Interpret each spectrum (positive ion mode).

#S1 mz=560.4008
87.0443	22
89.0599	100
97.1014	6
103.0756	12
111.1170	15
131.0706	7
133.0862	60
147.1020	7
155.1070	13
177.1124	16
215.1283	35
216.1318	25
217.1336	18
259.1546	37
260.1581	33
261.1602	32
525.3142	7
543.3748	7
Ion C26H58NO11+, likely [M+NH4]+ of C26H54O11; structure open. Estimated probability 0.97. Elutes at 397 s.
Peak formulas, by exact mass: m/z 543.3748 C26H55O11+ (loss of NH3); m/z 259.1546 C13H23O5+; m/z 215.1283 C11H19O4+; m/z 155.1070 C9H15O2+; m/z 147.1020 C7H15O3+; m/z 131.0706 C6H11O3+; m/z 111.1170 C8H15+; m/z 103.0756 C5H11O2+; m/z 97.1014 C7H13+; m/z 89.0599 C4H9O2+; m/z 87.0443 C4H7O2+

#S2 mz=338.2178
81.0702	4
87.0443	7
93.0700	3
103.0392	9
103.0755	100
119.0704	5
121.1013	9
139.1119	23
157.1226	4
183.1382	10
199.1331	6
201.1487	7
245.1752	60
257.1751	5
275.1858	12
Ion C15H32NO7+, likely [M+NH4]+ of C15H28O7; structure open. Estimated probability 0.93. Elutes at 399 s.
Peak formulas, by exact mass: m/z 275.1858 C14H27O5+ (loss of CH5NO2); m/z 257.1751 C14H25O4+ (loss of CH7NO3); m/z 245.1752 C13H25O4+ (loss of C2H7NO3); m/z 201.1487 C11H21O3+; m/z 183.1382 C11H19O2+; m/z 139.1119 C9H15O+; m/z 121.1013 C9H13+; m/z 119.0704 C5H11O3+; m/z 103.0755 C5H11O2+; m/z 103.0392 C4H7O3+; m/z 87.0443 C4H7O2+; m/z 81.0702 C6H9+

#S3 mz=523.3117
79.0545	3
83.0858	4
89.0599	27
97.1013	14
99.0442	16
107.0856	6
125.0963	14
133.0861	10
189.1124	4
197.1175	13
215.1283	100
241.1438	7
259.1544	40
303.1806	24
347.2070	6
The ion is C25H47O11+. This ion alone may not settle the call. Estimated probability 0.95. Elutes at 400 s.
Peak formulas, by exact mass: m/z 347.2070 C17H31O7+; m/z 303.1806 C15H27O6+; m/z 259.1544 C13H23O5+; m/z 241.1438 C13H21O4+; m/z 215.1283 C11H19O4+; m/z 197.1175 C11H17O3+; m/z 125.0963 C8H13O+; m/z 107.0856 C8H11+; m/z 99.0442 C5H7O2+; m/z 97.1013 C7H13+; m/z 89.0599 C4H9O2+

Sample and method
Source given for the study: environmental samples
Acquired on: Q Exactive
Material: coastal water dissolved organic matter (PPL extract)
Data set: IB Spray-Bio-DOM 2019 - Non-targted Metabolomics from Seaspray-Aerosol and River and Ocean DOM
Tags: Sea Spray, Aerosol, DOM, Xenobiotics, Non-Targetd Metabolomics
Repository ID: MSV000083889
